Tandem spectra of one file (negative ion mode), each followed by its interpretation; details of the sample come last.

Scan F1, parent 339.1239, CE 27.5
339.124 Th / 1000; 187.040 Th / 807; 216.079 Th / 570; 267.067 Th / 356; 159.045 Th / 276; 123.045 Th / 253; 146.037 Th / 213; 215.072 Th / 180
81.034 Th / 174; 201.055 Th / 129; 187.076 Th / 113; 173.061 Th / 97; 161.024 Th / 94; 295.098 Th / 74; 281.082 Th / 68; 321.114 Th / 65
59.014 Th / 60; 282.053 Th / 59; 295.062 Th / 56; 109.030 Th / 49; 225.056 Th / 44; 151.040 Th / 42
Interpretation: C20H19O5-; most likely C20H20O5 as [M-H]-. No structure assigned.
Annotated peaks: 59.014 C2H3O2-; 81.034 C5H5O-; 109.030 C6H5O2-; 123.045 C7H7O2-; 146.037 C9H6O2-•; 151.040 C8H7O3-; 159.045 C10H7O2-; 161.024 C9H5O3-; 173.061 C11H9O2-; 187.040 C11H7O3-; 187.076 C12H11O2-; 201.055 C12H9O3-; 215.072 C13H11O3-; 216.079 C13H12O3-•; 225.056 C14H9O3-; 267.067 C16H11O4- loss of C4H8O; 281.082 C17H13O4- loss of C3H6O; 295.062 C17H11O5- loss of C3H8; 295.098 C18H15O4- loss of C2H4O; 321.114 C20H17O4- loss of H2O; 339.124 C20H19O5- (precursor)

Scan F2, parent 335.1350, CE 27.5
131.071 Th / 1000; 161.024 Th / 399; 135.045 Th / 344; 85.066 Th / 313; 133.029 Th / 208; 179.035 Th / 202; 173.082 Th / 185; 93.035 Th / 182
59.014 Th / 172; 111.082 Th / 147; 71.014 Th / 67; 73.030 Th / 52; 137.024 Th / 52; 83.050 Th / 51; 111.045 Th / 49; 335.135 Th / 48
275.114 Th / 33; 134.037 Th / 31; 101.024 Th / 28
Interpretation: C14H23O9-; most likely C14H24O9 as [M-H]-. No structure assigned.
Annotated peaks: 59.014 C2H3O2-; 71.014 C3H3O2-; 73.030 C3H5O2-; 83.050 C5H7O-; 85.066 C5H9O-; 93.035 C6H5O-; 111.045 C6H7O2-; 111.082 C7H11O-; 131.071 C6H11O3-; 133.029 C8H5O2-; 135.045 C8H7O2-; 137.024 C7H5O3-; 161.024 C9H5O3-; 173.082 C8H13O4-; 179.035 C9H7O4-; 335.135 C14H23O9- (precursor)

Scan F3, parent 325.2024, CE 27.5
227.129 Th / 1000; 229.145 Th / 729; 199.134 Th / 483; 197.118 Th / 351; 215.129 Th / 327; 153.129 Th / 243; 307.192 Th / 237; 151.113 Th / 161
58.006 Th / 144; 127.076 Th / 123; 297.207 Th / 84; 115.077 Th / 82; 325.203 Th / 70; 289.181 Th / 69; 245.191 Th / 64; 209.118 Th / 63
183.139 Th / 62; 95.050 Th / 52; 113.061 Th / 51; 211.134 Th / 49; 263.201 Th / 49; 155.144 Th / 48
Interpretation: C18H29O5-; most likely C18H30O5 as [M-H]-. No structure assigned.
Annotated peaks: 95.050 C6H7O-; 113.061 C6H9O2-; 115.077 C6H11O2-; 127.076 C7H11O2-; 151.113 C10H15O-; 153.129 C10H17O-; 155.144 C10H19O-; 183.139 C11H19O2-; 197.118 C11H17O3-; 199.134 C11H19O3-; 209.118 C12H17O3-; 211.134 C12H19O3-; 215.129 C11H19O4-; 227.129 C12H19O4- loss of C6H10O; 229.145 C12H21O4- loss of C6H8O; 245.191 C17H25O- loss of CH4O4; 263.201 C17H27O2- loss of CH2O3; 289.181 C18H25O3- loss of 2 H2O; 297.207 C17H29O4- loss of CO; 307.192 C18H27O4- loss of H2O; 325.203 C18H29O5- (precursor)

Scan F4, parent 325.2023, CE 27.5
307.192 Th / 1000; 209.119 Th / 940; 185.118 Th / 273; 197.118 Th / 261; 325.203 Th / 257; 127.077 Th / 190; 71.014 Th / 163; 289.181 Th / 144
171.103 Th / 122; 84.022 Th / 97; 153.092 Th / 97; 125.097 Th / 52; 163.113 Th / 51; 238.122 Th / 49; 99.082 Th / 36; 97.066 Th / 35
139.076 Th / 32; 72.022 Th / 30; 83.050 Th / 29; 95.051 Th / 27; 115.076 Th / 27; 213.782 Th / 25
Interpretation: C18H29O5-; most likely C18H30O5 as [M-H]-. No structure assigned.
Annotated peaks: 71.014 C3H3O2-; 125.097 C8H13O-; 127.077 C7H11O2-; 153.092 C9H13O2-; 163.113 C11H15O-; 171.103 C9H15O3-; 185.118 C10H17O3-; 197.118 C11H17O3-; 209.119 C12H17O3-; 289.181 C18H25O3- loss of 2 H2O; 307.192 C18H27O4- loss of H2O; 325.203 C18H29O5- (precursor)

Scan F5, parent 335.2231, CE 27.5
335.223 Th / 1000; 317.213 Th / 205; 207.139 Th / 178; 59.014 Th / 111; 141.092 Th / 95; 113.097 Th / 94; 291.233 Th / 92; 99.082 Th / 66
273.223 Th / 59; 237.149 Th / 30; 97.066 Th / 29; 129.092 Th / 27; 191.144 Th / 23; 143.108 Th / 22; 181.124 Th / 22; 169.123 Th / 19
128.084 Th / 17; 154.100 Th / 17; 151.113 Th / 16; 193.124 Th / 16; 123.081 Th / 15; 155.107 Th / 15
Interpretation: C20H31O4-; most likely C20H32O4 as [M-H]-. No structure assigned.
Annotated peaks: 59.014 C2H3O2-; 97.066 C6H9O-; 99.082 C6H11O-; 113.097 C7H13O-; 123.081 C8H11O-; 129.092 C7H13O2-; 141.092 C8H13O2-; 143.108 C8H15O2-; 151.113 C10H15O-; 155.107 C9H15O2-; 169.123 C10H17O2-; 181.124 C11H17O2-; 191.144 C13H19O-; 193.124 C12H17O2-; 207.139 C13H19O2-; 237.149 C14H21O3- loss of C6H10O; 273.223 C19H29O- loss of CH2O3; 291.233 C19H31O2- loss of CO2; 317.213 C20H29O3- loss of H2O; 335.223 C20H31O4- (precursor)

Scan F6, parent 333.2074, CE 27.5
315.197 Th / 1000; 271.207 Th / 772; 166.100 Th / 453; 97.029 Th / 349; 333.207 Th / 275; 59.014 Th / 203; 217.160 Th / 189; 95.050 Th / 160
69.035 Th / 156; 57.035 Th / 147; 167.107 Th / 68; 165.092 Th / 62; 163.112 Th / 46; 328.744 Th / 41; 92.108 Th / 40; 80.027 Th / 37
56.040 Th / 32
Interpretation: Composition C20H29O4-; not identified further. Class: Fatty Acyls.
Annotated peaks: 57.035 C3H5O-; 59.014 C2H3O2-; 69.035 C4H5O-; 95.050 C6H7O-; 97.029 C5H5O2-; 163.112 C11H15O-; 165.092 C10H13O2-; 166.100 C10H14O2-•; 167.107 C10H15O2-; 217.160 C15H21O-; 271.207 C19H27O- loss of CH2O3; 315.197 C20H27O3- loss of H2O; 333.207 C20H29O4- (precursor)

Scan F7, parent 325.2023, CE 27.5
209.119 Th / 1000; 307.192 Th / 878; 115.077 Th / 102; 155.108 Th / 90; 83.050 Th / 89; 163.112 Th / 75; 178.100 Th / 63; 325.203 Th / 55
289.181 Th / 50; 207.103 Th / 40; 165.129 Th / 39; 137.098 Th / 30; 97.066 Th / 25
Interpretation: C18H29O5-; most likely C18H30O5 as [M-H]-. No structure assigned.
Annotated peaks: 83.050 C5H7O-; 115.077 C6H11O2-; 155.108 C9H15O2-; 163.112 C11H15O-; 207.103 C12H15O3-; 209.119 C12H17O3-; 289.181 C18H25O3- loss of 2 H2O; 307.192 C18H27O4- loss of H2O; 325.203 C18H29O5- (precursor)

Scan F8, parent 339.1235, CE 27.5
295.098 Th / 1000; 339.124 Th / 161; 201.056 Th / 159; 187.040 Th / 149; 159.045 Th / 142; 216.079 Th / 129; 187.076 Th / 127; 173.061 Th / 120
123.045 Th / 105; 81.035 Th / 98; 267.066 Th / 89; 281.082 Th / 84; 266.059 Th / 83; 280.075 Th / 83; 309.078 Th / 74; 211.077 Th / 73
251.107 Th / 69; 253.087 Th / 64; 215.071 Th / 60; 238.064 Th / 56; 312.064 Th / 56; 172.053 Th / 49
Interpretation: C20H19O5-; most likely C20H20O5 as [M-H]-. No structure assigned.
Annotated peaks: 81.035 C5H5O-; 123.045 C7H7O2-; 159.045 C10H7O2-; 173.061 C11H9O2-; 187.040 C11H7O3-; 187.076 C12H11O2-; 201.056 C12H9O3-; 211.077 C14H11O2-; 215.071 C13H11O3-; 216.079 C13H12O3-•; 251.107 C17H15O2- loss of C3H4O3; 253.087 C16H13O3- loss of C4H6O2; 267.066 C16H11O4- loss of C4H8O; 281.082 C17H13O4- loss of C3H6O; 295.098 C18H15O4- loss of C2H4O; 309.078 C18H13O5- loss of C2H6; 339.124 C20H19O5- (precursor)

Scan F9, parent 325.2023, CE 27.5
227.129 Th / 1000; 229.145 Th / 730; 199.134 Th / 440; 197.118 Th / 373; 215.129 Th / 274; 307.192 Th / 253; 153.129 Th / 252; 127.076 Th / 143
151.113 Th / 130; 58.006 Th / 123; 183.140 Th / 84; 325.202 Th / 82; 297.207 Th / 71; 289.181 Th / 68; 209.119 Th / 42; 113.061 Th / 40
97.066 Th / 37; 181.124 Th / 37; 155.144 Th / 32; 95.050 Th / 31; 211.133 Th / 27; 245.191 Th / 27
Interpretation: C18H29O5-; most likely C18H30O5 as [M-H]-. No structure assigned.
Annotated peaks: 113.061 C6H9O2-; 127.076 C7H11O2-; 151.113 C10H15O-; 153.129 C10H17O-; 183.140 C11H19O2-; 197.118 C11H17O3-; 199.134 C11H19O3-; 209.119 C12H17O3-; 215.129 C11H19O4-; 227.129 C12H19O4- loss of C6H10O; 229.145 C12H21O4- loss of C6H8O; 289.181 C18H25O3- loss of 2 H2O; 297.207 C17H29O4- loss of CO; 307.192 C18H27O4- loss of H2O; 325.202 C18H29O5- (precursor)

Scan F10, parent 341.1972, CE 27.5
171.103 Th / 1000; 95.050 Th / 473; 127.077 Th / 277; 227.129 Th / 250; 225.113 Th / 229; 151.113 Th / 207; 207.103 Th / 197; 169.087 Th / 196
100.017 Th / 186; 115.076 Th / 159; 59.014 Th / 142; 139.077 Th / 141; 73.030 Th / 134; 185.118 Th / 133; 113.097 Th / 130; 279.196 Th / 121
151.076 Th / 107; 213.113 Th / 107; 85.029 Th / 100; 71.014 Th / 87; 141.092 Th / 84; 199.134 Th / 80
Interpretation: C18H29O6-; most likely C18H30O6 as [M-H]-. No structure assigned.
Annotated peaks: 59.014 C2H3O2-; 71.014 C3H3O2-; 73.030 C3H5O2-; 85.029 C4H5O2-; 95.050 C6H7O-; 113.097 C7H13O-; 115.076 C6H11O2-; 127.077 C7H11O2-; 139.077 C8H11O2-; 141.092 C8H13O2-; 151.076 C9H11O2-; 151.113 C10H15O-; 169.087 C9H13O3-; 171.103 C9H15O3-; 185.118 C10H17O3-; 199.134 C11H19O3-; 207.103 C12H15O3-; 213.113 C11H17O4-; 225.113 C12H17O4-; 227.129 C12H19O4-; 279.196 C17H27O3- loss of CH2O3

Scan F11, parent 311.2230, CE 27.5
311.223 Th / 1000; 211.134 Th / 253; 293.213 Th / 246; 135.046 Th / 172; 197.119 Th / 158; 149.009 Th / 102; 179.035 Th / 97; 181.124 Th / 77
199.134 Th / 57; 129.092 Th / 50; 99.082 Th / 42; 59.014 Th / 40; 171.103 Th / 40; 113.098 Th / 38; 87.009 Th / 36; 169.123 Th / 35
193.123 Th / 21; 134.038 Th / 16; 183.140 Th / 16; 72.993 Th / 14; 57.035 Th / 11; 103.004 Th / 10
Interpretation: C18H31O4-; most likely C18H32O4 as [M-H]-. No structure assigned.
Annotated peaks: 57.035 C3H5O-; 59.014 C2H3O2-; 72.993 C2HO3-; 87.009 C3H3O3-; 99.082 C6H11O-; 113.098 C7H13O-; 129.092 C7H13O2-; 135.046 C8H7O2-; 169.123 C10H17O2-; 171.103 C9H15O3-; 181.124 C11H17O2-; 183.140 C11H19O2-; 193.123 C12H17O2-; 197.119 C11H17O3-; 199.134 C11H19O3-; 211.134 C12H19O3-; 293.213 C18H29O3- loss of H2O; 311.223 C18H31O4- (precursor)
Structure candidates for C18H32O4 [M-H]-, most likely first: 0.15 CCCCCC1OC1CC1OC1CCCCCCCC(=O)O; 0.85 not listed

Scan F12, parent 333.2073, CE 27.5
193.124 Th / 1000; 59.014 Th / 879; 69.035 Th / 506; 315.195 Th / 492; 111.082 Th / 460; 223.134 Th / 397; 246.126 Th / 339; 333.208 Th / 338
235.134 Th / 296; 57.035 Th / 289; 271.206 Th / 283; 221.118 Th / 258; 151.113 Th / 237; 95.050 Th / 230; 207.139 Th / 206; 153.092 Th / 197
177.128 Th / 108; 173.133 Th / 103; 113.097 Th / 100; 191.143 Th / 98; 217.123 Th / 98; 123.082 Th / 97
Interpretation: Composition C20H29O4-; not identified further.
Annotated peaks: 57.035 C3H5O-; 59.014 C2H3O2-; 69.035 C4H5O-; 95.050 C6H7O-; 111.082 C7H11O-; 113.097 C7H13O-; 123.082 C8H11O-; 151.113 C10H15O-; 153.092 C9H13O2-; 173.133 C13H17-; 177.128 C12H17O-; 193.124 C12H17O2-; 207.139 C13H19O2-; 217.123 C14H17O2-; 221.118 C13H17O3-; 223.134 C13H19O3-; 235.134 C14H19O3- loss of C6H10O; 246.126 C15H18O3-•; 271.206 C19H27O- loss of CH2O3; 333.208 C20H29O4- (precursor)

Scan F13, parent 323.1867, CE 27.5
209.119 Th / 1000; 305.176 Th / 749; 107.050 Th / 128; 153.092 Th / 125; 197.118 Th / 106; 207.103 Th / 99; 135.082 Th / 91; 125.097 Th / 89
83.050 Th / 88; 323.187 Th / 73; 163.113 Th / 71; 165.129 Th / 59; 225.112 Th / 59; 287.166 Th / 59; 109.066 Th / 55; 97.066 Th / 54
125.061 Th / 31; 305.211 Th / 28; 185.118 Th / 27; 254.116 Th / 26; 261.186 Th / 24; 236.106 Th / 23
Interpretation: Composition C18H27O5-; not identified further.
Annotated peaks: 83.050 C5H7O-; 97.066 C6H9O-; 107.050 C7H7O-; 109.066 C7H9O-; 125.097 C8H13O-; 135.082 C9H11O-; 153.092 C9H13O2-; 163.113 C11H15O-; 165.129 C11H17O-; 197.118 C11H17O3-; 207.103 C12H15O3-; 209.119 C12H17O3-; 225.112 C12H17O4- loss of C6H10O; 287.166 C18H23O3- loss of 2 H2O; 305.176 C18H25O4- loss of H2O; 323.187 C18H27O5- (precursor)

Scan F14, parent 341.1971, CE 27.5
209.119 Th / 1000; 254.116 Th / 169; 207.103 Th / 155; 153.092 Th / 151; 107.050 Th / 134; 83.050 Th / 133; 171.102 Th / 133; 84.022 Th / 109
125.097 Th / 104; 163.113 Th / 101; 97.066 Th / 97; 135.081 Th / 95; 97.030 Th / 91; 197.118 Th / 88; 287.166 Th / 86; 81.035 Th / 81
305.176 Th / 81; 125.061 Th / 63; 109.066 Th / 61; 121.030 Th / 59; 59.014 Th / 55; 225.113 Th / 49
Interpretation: C18H29O6-; most likely C18H30O6 as [M-H]-. No structure assigned.
Annotated peaks: 59.014 C2H3O2-; 81.035 C5H5O-; 83.050 C5H7O-; 97.030 C5H5O2-; 97.066 C6H9O-; 107.050 C7H7O-; 109.066 C7H9O-; 121.030 C7H5O2-; 125.061 C7H9O2-; 125.097 C8H13O-; 135.081 C9H11O-; 153.092 C9H13O2-; 163.113 C11H15O-; 171.102 C9H15O3-; 197.118 C11H17O3-; 207.103 C12H15O3-; 209.119 C12H17O3-; 225.113 C12H17O4-; 254.116 C13H18O5-•; 287.166 C18H23O3- loss of 3 H2O; 305.176 C18H25O4- loss of 2 H2O

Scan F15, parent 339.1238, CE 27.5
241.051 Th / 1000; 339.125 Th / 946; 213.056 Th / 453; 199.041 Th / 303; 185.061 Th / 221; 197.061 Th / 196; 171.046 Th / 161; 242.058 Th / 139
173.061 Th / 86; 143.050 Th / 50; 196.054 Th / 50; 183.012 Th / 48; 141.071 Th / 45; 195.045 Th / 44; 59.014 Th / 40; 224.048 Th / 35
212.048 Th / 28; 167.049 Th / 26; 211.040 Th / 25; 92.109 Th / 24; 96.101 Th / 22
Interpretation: C20H19O5-; most likely C20H20O5 as [M-H]-. No structure assigned.
Annotated peaks: 59.014 C2H3O2-; 141.071 C11H9-; 143.050 C10H7O-; 171.046 C11H7O2-; 173.061 C11H9O2-; 185.061 C12H9O2-; 195.045 C13H7O2-; 197.061 C13H9O2-; 199.041 C12H7O3-; 213.056 C13H9O3-; 241.051 C14H9O4- loss of C6H10O; 242.058 C14H10O4-•; 339.125 C20H19O5- (precursor)

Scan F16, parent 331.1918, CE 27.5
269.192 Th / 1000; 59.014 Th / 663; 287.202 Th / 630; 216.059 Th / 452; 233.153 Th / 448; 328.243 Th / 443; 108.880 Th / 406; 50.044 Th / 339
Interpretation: Composition C20H27O4-; not identified further.
Annotated peaks: 59.014 C2H3O2-; 269.192 C19H25O- loss of CH2O3; 287.202 C19H27O2- loss of CO2
Structure candidates for C20H28O4 [M-H]-, most likely first: 0.20 CC1=CCCC2C(C)(CCc3ccoc3)C(C)CC(O)C12C(=O)O; 0.80 not listed

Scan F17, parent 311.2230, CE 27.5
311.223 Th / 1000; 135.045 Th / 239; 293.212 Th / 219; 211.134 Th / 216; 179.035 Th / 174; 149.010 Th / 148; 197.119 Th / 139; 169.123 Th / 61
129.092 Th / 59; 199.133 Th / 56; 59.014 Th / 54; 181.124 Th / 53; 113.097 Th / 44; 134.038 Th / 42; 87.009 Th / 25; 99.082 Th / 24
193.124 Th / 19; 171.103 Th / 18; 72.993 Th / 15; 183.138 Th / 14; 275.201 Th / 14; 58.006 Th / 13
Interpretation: C18H31O4-; most likely C18H32O4 as [M-H]-. No structure assigned.
Annotated peaks: 59.014 C2H3O2-; 72.993 C2HO3-; 87.009 C3H3O3-; 99.082 C6H11O-; 113.097 C7H13O-; 129.092 C7H13O2-; 134.038 C8H6O2-•; 135.045 C8H7O2-; 169.123 C10H17O2-; 171.103 C9H15O3-; 181.124 C11H17O2-; 183.138 C11H19O2-; 193.124 C12H17O2-; 197.119 C11H17O3-; 199.133 C11H19O3-; 211.134 C12H19O3-; 275.201 C18H27O2- loss of 2 H2O; 293.212 C18H29O3- loss of H2O; 311.223 C18H31O4- (precursor)
Structure candidates for C18H32O4 [M-H]-, most likely first: 0.15 CCCCCC1OC1CC1OC1CCCCCCCC(=O)O; 0.85 not listed

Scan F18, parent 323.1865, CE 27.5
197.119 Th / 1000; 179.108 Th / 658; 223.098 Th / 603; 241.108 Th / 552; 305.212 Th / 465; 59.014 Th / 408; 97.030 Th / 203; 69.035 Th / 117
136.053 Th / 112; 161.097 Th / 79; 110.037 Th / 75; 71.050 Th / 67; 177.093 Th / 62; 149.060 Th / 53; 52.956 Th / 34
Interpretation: Composition C18H27O5-; not identified further.
Annotated peaks: 59.014 C2H3O2-; 69.035 C4H5O-; 71.050 C4H7O-; 97.030 C5H5O2-; 136.053 C8H8O2-•; 149.060 C9H9O2-; 161.097 C11H13O-; 177.093 C11H13O2-; 179.108 C11H15O2-; 197.119 C11H17O3-; 223.098 C12H15O4-; 241.108 C12H17O5- loss of C6H10

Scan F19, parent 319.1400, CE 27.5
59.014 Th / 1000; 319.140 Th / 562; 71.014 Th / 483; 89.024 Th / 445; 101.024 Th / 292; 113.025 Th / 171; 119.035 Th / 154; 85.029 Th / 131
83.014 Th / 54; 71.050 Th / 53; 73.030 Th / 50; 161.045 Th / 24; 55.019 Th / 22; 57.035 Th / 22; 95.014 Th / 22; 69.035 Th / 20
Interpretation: C14H23O8-; most likely C14H24O8 as [M-H]-. No structure assigned.
Annotated peaks: 59.014 C2H3O2-; 71.014 C3H3O2-; 71.050 C4H7O-; 73.030 C3H5O2-; 83.014 C4H3O2-; 85.029 C4H5O2-; 89.024 C3H5O3-; 101.024 C4H5O3-; 113.025 C5H5O3-; 119.035 C4H7O4-; 319.140 C14H23O8- (precursor)

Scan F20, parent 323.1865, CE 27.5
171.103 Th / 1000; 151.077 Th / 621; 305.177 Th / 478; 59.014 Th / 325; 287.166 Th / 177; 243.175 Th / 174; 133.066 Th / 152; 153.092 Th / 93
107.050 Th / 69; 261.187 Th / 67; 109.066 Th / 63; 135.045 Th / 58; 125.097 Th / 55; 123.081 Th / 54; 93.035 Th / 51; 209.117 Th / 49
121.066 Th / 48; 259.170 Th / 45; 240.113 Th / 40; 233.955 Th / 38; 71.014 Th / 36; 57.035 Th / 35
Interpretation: Composition C18H27O5-; not identified further.
Annotated peaks: 59.014 C2H3O2-; 93.035 C6H5O-; 107.050 C7H7O-; 109.066 C7H9O-; 121.066 C8H9O-; 123.081 C8H11O-; 125.097 C8H13O-; 133.066 C9H9O-; 135.045 C8H7O2-; 151.077 C9H11O2-; 153.092 C9H13O2-; 171.103 C9H15O3-; 243.175 C17H23O- loss of CH4O4; 259.170 C17H23O2- loss of CH2O2 + H2O; 261.187 C17H25O2- loss of CH2O3; 287.166 C18H23O3- loss of 2 H2O

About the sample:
Species named by the depositors: Alsophila spinulosa
Mass spectrometer: Q Exactive
Project: Reference metabolome of Alsophila spinulosa, several tissues, redundant spectra removed
